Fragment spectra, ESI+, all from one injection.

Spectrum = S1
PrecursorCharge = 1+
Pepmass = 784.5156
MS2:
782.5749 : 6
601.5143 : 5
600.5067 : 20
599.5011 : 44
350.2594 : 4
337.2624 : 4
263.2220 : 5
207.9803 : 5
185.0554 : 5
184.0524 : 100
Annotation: Lipid: PS 36:4 (C42H74NO10P, [M+H]+). Observed at 5.2 min.
Peak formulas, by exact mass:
  599.5011: C39H67O4+
  263.2220: C14H31O4+

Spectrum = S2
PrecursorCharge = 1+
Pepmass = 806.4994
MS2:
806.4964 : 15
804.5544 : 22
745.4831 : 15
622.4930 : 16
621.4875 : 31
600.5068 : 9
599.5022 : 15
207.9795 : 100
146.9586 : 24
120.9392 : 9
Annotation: [M+H]+ of PS 38:7, C44H72NO10P (rule-based lipid annotation). Observed at 5.5 min.
Peak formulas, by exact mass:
  806.4964: precursor
  745.4831: C43H70O8P+ loss of CH3NO2
  599.5022: C39H67O4+

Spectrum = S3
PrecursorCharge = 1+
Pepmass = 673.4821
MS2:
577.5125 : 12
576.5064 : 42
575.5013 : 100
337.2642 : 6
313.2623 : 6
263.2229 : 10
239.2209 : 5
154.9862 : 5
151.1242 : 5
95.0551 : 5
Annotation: Ion C37H70O8P+, likely [M+H]+ of C37H69O8P; structure open. Likely class: Glycerophospholipids. Confidence 0.96. Observed at 7.3 min.
Peak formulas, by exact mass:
  575.5013: C37H67O4+ loss of H3PO4
  263.2229: C14H31O4+

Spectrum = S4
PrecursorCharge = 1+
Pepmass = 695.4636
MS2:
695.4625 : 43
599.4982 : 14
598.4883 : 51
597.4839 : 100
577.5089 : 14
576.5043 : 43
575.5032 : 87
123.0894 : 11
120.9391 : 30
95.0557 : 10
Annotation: [M+Na]+ of PA 34:2, C37H69O8P. Confidence 0.90. Observed at 7.8 min.
Peak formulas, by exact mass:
  695.4625: precursor
  599.4982: C37H68NaO4+ loss of HO4P
  597.4839: C37H66NaO4+ loss of H3PO4
  575.5032: C35H68NaO4+

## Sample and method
Source given for the study: Several mushrooms species
Mass spectrometer: impact HD
Study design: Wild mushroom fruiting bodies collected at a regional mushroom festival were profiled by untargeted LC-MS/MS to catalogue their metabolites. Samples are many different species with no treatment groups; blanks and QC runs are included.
Material: mushroom fruiting body tissue
Setting: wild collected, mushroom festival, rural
Extract: methanol
Study: Mount Pisgah Mushrooms 2019 Samples
MassIVE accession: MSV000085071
